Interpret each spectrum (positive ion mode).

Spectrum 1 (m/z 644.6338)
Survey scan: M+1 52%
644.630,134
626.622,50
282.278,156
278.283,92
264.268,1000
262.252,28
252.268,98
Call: Fragments are those of a ceramide. Mass fits Cer 18:1;O2/25:1, C43H83NO3, as [M+H-H2O]+. Eluted at 826 s. CE 25.
Peak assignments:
- 252.268: C17H34N+
- 626.622: C43H80NO+ (loss of H2O)
- 644.630: C43H82NO2+ precursor

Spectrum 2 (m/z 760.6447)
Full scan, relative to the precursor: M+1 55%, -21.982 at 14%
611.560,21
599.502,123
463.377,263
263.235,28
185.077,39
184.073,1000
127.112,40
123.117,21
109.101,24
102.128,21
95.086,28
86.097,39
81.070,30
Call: Level 3: TG 44:4 | C47H82O6 | [M+NH4]+. Eluted at 820 s. CE 25.
Peak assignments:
- 463.377: C29H51O4+
- 599.502: C39H67O4+ (loss of C8H19NO2)

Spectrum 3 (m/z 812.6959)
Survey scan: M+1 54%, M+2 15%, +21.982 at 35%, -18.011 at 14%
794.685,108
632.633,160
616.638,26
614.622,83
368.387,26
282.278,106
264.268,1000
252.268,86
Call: [M+H]+ of HexCer 18:1;O2/24:0, C48H93NO8 (rule-based lipid annotation). Eluted at 801 s. CE 25.
Peak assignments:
- 614.622: C42H80NO+ (loss of C6H14O7)
- 632.633: C42H82NO2+ (loss of C6H12O6)
- 794.685: C48H92NO7+ (loss of H2O)

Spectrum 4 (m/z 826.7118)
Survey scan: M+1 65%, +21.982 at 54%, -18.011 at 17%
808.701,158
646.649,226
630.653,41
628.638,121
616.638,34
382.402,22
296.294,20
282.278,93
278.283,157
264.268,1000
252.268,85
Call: hexosylceramide; HexCer 18:1;O2/25:0; C49H95NO8; [M+H]+. Double-bond positions are not determined. Eluted at 830 s. CE 25.
Peak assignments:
- 264.268: C18H34N+
- 278.283: C19H36N+
- 282.278: C18H36NO+
- 628.638: C43H82NO+ (loss of C6H14O7)
- 630.653: C43H84NO+ (loss of C6H12O7)
- 646.649: C43H84NO2+ (loss of C6H12O6)
- 808.701: C49H94NO7+ (loss of H2O)

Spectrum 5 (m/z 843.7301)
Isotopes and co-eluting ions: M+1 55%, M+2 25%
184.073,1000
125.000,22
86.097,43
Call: The ion is C49H100N2O6P+. Confidence 0.99. Eluted at 841 s. CE 25.
Peak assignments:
- 86.097: C5H12N+
- 184.073: C5H15NO4P+

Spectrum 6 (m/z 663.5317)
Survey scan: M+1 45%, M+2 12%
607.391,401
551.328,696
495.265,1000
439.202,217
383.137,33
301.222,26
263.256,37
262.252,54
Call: Unassigned. Eluted at 840 s. CE 25.

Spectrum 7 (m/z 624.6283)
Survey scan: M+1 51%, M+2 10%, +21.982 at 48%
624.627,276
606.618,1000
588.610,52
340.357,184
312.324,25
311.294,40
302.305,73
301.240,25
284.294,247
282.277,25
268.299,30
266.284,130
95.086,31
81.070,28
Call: Cer 40:0;O2, C40H81NO3, [M+H]+ (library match). Sum composition; the individual chains are not resolved. Class: ceramide. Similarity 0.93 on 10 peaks. Eluted at 825 s. CE 25.
Peak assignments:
- 95.086: C7H11+
- 266.284: C18H36N+
- 284.294: C18H38NO+
- 302.305: C18H40NO2+
- 340.357: C22H46NO+
- 588.610: C40H78NO+ (loss of 2 H2O)
- 606.618: C40H80NO2+ (loss of H2O)
- 624.627: C40H82NO3+ precursor

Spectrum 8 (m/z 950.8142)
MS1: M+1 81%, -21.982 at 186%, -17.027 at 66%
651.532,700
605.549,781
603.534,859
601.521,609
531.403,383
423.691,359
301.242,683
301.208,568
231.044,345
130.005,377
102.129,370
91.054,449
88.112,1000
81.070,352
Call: The ion is C61H108NO6+. Class: Glycerolipids. Confidence 0.99. Eluted at 832 s. CE 25.
Peak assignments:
- 81.070: C6H9+
- 91.054: C7H7+
- 531.403: C33H55O5+
- 601.521: C39H69O4+
- 603.534: C39H71O4+
- 605.549: C39H73O4+

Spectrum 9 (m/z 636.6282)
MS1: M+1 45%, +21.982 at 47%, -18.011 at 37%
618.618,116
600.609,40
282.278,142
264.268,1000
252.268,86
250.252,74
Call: Head-group and chain ions give ceramide: Cer 18:1;O2/23:0, C41H81NO3, [M+H]+. Double-bond positions are not determined. Eluted at 832 s. CE 25.
Peak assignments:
- 250.252: C17H32N+
- 264.268: C18H34N+
- 600.609: C41H78NO+ (loss of 2 H2O)
- 618.618: C41H80NO2+ (loss of H2O)

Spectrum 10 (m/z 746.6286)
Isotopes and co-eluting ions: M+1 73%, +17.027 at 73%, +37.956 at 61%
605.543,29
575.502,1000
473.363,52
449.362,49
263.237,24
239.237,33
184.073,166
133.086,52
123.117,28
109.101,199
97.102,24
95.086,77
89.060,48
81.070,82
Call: triacylglycerol; TG 43:4; C46H80O6; [M+NH4]+. Eluted at 824 s. CE 25.
Peak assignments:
- 81.070: C6H9+
- 95.086: C7H11+
- 109.101: C8H13+
- 449.362: C28H49O4+
- 473.363: C30H49O4+
- 575.502: C37H67O4+ (loss of C9H17NO2)

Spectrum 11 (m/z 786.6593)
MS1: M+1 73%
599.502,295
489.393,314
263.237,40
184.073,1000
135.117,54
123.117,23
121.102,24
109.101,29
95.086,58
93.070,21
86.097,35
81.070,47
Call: [M+NH4]+ of TG 46:5, C49H84O6 (rule-based lipid annotation). Sum composition; the individual chains are not resolved. Eluted at 841 s. CE 25.
Peak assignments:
- 81.070: C6H9+
- 95.086: C7H11+
- 135.117: C10H15+
- 263.237: C18H31O+
- 489.393: C31H53O4+
- 599.502: C39H67O4+ (loss of C10H21NO2)

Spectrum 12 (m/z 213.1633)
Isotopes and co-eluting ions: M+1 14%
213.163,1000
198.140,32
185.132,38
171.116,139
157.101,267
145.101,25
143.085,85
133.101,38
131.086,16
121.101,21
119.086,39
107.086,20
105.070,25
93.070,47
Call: The ion is C16H21+. Confidence 1.00. Eluted at 815 s. CE 25.
Peak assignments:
- 93.070: C7H9+ (loss of C9H12)
- 105.070: C8H9+ (loss of C8H12)
- 107.086: C8H11+ (loss of C8H10)
- 119.086: C9H11+ (loss of C7H10)
- 121.101: C9H13+ (loss of C7H8)
- 131.086: C10H11+ (loss of C6H10)
- 133.101: C10H13+ (loss of C6H8)
- 143.085: C11H11+ (loss of C5H10)
- 145.101: C11H13+ (loss of C5H8)
- 157.101: C12H13+ (loss of C4H8)
- 171.116: C13H15+ (loss of C3H6)
- 185.132: C14H17+ (loss of C2H4)
- 198.140: C15H18+•
- 213.163: C16H21+ precursor

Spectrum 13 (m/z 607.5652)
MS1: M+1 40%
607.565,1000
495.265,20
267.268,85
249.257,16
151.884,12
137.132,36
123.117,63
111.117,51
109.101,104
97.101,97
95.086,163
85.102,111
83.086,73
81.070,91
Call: The ion is C39H75O4+. Class: Glycerolipids. Confidence 1.00. Eluted at 839 s. CE 25.
Peak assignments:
- 81.070: C6H9+
- 83.086: C6H11+
- 85.102: C6H13+
- 95.086: C7H11+
- 97.101: C7H13+
- 109.101: C8H13+
- 111.117: C8H15+
- 123.117: C9H15+
- 137.132: C10H17+
- 267.268: C18H35O+
- 607.565: C39H75O4+ precursor

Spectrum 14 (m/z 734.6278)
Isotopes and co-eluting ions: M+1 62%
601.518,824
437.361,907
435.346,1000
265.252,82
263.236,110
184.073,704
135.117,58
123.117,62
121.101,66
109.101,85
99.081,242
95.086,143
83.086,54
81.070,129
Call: Lipid: TG 42:3 (C45H80O6, [M+NH4]+). Eluted at 816 s. CE 25.
Peak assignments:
- 81.070: C6H9+
- 83.086: C6H11+
- 95.086: C7H11+
- 99.081: C6H11O+
- 109.101: C8H13+
- 121.101: C9H13+
- 123.117: C9H15+
- 135.117: C10H15+
- 265.252: C18H33O+
- 437.361: C27H49O4+
- 601.518: C39H69O4+ (loss of C6H15NO2)

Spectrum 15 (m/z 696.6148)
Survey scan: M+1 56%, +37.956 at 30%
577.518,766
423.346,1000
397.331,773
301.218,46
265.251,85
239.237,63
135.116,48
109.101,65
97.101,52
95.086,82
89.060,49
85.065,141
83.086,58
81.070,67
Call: Ion C42H82NO6+, likely [M+NH4]+ of C42H78O6; structure open. Class: Glycerolipids. Confidence 0.96. Eluted at 836 s. CE 25.
Peak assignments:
- 81.070: C6H9+
- 83.086: C6H11+
- 85.065: C5H9O+
- 95.086: C7H11+
- 97.101: C7H13+
- 109.101: C8H13+
- 135.116: C10H15+
- 239.237: C16H31O+
- 301.218: C20H29O2+
- 397.331: C24H45O4+
- 423.346: C26H47O4+
- 577.518: C37H69O4+ (loss of C5H13NO2)

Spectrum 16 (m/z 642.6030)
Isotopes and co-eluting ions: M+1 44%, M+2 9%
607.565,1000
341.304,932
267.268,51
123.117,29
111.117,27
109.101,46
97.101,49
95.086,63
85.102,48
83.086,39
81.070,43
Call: [M+NH4]+ of DG 18:0_18:0, C39H76O5 (rule-based lipid annotation). Eluted at 839 s. CE 25.
Peak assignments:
- 81.070: C6H9+
- 85.102: C6H13+
- 95.086: C7H11+
- 97.101: C7H13+
- 109.101: C8H13+
- 267.268: C18H35O+
- 341.304: C21H41O3+
- 607.565: C39H75O4+ (loss of H2O + NH3)

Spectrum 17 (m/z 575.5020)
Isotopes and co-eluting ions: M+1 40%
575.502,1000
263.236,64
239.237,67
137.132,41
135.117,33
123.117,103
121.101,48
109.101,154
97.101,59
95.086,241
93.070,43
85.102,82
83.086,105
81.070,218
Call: The ion is C37H67O4+. Class: Glycerolipids. Confidence 1.00. Eluted at 816 s. CE 25.
Peak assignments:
- 81.070: C6H9+
- 83.086: C6H11+
- 85.102: C6H13+
- 93.070: C7H9+
- 95.086: C7H11+
- 97.101: C7H13+
- 109.101: C8H13+
- 121.101: C9H13+
- 123.117: C9H15+
- 135.117: C10H15+
- 137.132: C10H17+
- 239.237: C16H31O+
- 263.236: C18H31O+
- 575.502: C37H67O4+ precursor

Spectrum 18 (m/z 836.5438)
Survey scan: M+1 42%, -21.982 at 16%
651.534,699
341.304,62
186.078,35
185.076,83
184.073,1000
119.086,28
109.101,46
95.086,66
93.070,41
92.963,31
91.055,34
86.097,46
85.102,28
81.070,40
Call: phosphatidylserine; PS 40:6; C46H78NO10P; [M+H]+. Only the total of carbons and double bonds is known. Eluted at 818 s. CE 25.
Peak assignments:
- 81.070: C6H9+
- 93.070: C7H9+
- 95.086: C7H11+
- 109.101: C8H13+

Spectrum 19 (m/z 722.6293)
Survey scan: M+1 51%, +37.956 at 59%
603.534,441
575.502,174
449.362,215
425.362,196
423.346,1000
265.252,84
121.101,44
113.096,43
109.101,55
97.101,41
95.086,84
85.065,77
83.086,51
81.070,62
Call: triacylglycerol; TG 41:2; C44H80O6; [M+NH4]+. Sum composition; the individual chains are not resolved. Eluted at 839 s. CE 25.
Peak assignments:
- 81.070: C6H9+
- 83.086: C6H11+
- 85.065: C5H9O+
- 95.086: C7H11+
- 97.101: C7H13+
- 109.101: C8H13+
- 113.096: C7H13O+
- 121.101: C9H13+
- 265.252: C18H33O+
- 423.346: C26H47O4+
- 425.362: C26H49O4+
- 449.362: C28H49O4+
- 575.502: C37H67O4+ (loss of C7H17NO2)
- 603.534: C39H71O4+ (loss of C5H13NO2)

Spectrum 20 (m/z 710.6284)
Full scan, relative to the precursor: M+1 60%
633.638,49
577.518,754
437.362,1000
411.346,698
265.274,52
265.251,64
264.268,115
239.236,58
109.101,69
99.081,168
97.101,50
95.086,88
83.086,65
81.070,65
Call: [M+NH4]+ of TG 40:1, C43H80O6 (rule-based lipid annotation). Eluted at 860 s. CE 25.
Peak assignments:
- 81.070: C6H9+
- 83.086: C6H11+
- 95.086: C7H11+
- 97.101: C7H13+
- 99.081: C6H11O+
- 109.101: C8H13+
- 264.268: C18H34N+
- 411.346: C25H47O4+
- 437.362: C27H49O4+
- 577.518: C37H69O4+ (loss of C6H15NO2)

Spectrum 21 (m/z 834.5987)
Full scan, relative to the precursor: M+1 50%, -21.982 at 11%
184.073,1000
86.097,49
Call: phosphatidylcholine; PC 40:6; C48H84NO8P; [M+H]+. Eluted at 814 s. CE 25.
Peak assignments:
- 86.097: C5H12N+
- 184.073: C5H15NO4P+

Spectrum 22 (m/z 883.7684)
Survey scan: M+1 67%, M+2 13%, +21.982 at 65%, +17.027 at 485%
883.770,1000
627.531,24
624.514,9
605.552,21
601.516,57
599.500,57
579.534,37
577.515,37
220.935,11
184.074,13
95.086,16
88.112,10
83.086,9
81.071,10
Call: Ion C55H104NaO6+, likely [M+Na]+ of C55H104O6; structure open. Class: Glycerolipids. Confidence 0.94. Eluted at 844 s. CE 25.
Peak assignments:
- 81.071: C6H9+
- 83.086: C6H11+
- 95.086: C7H11+
- 184.074: C9H12O4+•
- 599.500: C37H68NaO4+
- 601.516: C37H70NaO4+
- 605.552: C39H73O4+
- 627.531: C39H72NaO4+
- 883.770: C55H104NaO6+ precursor

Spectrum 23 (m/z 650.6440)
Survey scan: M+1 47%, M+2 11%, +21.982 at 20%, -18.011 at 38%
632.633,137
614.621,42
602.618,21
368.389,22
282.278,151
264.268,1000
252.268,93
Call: Cer 18:1;O2/24:0, C42H83NO3, [M+H]+; ceramide by its class-specific fragments. Double-bond positions are not determined. Eluted at 861 s. CE 25.
Peak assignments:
- 632.633: C42H82NO2+ (loss of H2O)

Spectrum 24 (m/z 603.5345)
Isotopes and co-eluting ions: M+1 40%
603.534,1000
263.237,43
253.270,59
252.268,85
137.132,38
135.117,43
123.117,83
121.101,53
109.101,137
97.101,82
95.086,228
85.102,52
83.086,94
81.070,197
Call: Ion C39H71O4+, likely [M+H-H2O]+ of C39H72O5; structure open. Class: Glycerolipids. Confidence 0.91. Eluted at 866 s. CE 25.
Peak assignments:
- 81.070: C6H9+
- 83.086: C6H11+
- 85.102: C6H13+
- 95.086: C7H11+
- 97.101: C7H13+
- 109.101: C8H13+
- 121.101: C9H13+
- 123.117: C9H15+
- 135.117: C10H15+
- 137.132: C10H17+
- 263.237: C18H31O+
- 603.534: C39H71O4+ precursor

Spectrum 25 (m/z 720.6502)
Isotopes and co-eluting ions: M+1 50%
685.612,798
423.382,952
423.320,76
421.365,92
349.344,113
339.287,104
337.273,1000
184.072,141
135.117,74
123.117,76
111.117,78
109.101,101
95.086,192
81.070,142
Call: Head-group and chain ions give diacylglycerol: DG 18:2_24:1, C45H82O5, [M+NH4]+. Chain lengths come from the fragments; sn-positions and double-bond positions are open. Eluted at 850 s. CE 25.
Peak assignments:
- 81.070: C6H9+
- 95.086: C7H11+
- 109.101: C8H13+
- 111.117: C8H15+
- 123.117: C9H15+
- 135.117: C10H15+
- 423.382: C27H51O3+
- 685.612: C45H81O4+ (loss of H2O + NH3)

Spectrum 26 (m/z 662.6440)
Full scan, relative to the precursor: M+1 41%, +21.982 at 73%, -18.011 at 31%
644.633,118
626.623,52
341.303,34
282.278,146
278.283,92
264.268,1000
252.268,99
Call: Cer 18:1;O2/25:1, C43H83NO3, [M+H]+; ceramide by its class-specific fragments. Double-bond positions are not determined. Eluted at 824 s. CE 25.
Peak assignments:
- 252.268: C17H34N+
- 626.623: C43H80NO+ (loss of 2 H2O)
- 644.633: C43H82NO2+ (loss of H2O)

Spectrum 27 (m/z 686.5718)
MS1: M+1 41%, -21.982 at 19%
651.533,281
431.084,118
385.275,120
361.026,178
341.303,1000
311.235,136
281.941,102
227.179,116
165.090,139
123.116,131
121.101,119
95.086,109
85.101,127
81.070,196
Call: Lipid: DG 18:0_22:6 (C43H72O5, [M+NH4]+). Chain lengths come from the fragments; sn-positions and double-bond positions are open. Eluted at 834 s. CE 25.
Peak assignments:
- 81.070: C6H9+
- 85.101: C6H13+
- 95.086: C7H11+
- 121.101: C9H13+
- 165.090: C10H13O2+
- 227.179: C17H23+
- 385.275: C25H37O3+
- 651.533: C43H71O4+ (loss of H2O + NH3)

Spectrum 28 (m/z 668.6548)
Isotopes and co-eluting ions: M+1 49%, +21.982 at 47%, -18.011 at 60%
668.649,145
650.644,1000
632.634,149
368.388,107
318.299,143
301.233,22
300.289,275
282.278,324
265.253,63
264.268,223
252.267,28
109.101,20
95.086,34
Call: Ion C42H86NO4+, likely [M+H]+ of C42H85NO4; structure open. Confidence 1.00. Eluted at 826 s. CE 25.
Peak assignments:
- 265.253: C18H33O+
- 368.388: C24H50NO+
- 632.634: C42H82NO2+ (loss of 2 H2O)
- 650.644: C42H84NO3+ (loss of H2O)
- 668.649: C42H86NO4+ precursor

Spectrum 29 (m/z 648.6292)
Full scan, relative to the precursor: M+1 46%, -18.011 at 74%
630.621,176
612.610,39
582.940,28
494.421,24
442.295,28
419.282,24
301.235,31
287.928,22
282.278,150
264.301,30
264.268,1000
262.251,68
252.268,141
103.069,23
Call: Head-group and chain ions give ceramide: Cer 18:1;O2/24:1, C42H81NO3, [M+H]+. Eluted at 835 s. CE 25.
Peak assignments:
- 252.268: C17H34N+
- 264.268: C18H34N+
- 630.621: C42H80NO2+ (loss of H2O)

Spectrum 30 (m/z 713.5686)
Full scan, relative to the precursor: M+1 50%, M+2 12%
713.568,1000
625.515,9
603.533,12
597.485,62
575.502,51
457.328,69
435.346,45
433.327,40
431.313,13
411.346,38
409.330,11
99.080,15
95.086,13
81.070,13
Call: Ion C43H78NaO6+, likely [M+Na]+ of C43H78O6; structure open. Confidence 0.96. Eluted at 813 s. CE 25.
Peak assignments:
- 81.070: C6H9+
- 95.086: C7H11+
- 99.080: C6H11O+
- 409.330: C23H46NaO4+
- 431.313: C25H44NaO4+
- 457.328: C27H46NaO4+
- 597.485: C37H66NaO4+ (loss of C6H12O2)
- 625.515: C39H70NaO4+ (loss of C4H8O2)
- 713.568: C43H78NaO6+ precursor

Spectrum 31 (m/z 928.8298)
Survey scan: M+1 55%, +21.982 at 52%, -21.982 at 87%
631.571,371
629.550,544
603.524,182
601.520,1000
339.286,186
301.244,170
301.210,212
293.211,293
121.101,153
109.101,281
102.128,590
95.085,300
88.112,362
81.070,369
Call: The ion is C59H110NO6+. Class: Glycerolipids. Confidence 1.00. Eluted at 818 s. CE 25.
Peak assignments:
- 81.070: C6H9+
- 95.085: C7H11+
- 109.101: C8H13+
- 121.101: C9H13+
- 293.211: C18H29O3+
- 601.520: C39H69O4+
- 629.550: C41H73O4+

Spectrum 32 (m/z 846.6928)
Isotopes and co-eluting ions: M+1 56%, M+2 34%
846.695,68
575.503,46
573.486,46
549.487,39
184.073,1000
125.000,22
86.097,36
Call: Level 3: PC 40:0 | C48H96NO8P | [M+H]+. Eluted at 834 s. CE 25.
Peak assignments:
- 184.073: C5H15NO4P+
- 846.695: C48H97NO8P+ precursor

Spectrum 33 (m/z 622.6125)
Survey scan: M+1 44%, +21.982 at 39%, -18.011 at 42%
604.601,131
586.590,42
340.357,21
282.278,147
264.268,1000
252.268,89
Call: [M+H]+ of Cer 18:1;O2/22:0, C40H79NO3 (rule-based lipid annotation). Eluted at 803 s. CE 25.
Peak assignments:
- 264.268: C18H34N+
- 282.278: C18H36NO+
- 604.601: C40H78NO2+ (loss of H2O)

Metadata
Source: Mus musculus
Mass spectrometer: Thermo Q Exactive Plus Orbitrap
This injection: genotype: wild type; treatment: 24 h fasting then N-acetylcysteine; method: positive mode, reversed phase C18; time: 3 h NAC; material: liver; chromatography: Reversed phase; ACQUITY UPLC CSH C18 (100 x 2.1mm,1.7um)
Project: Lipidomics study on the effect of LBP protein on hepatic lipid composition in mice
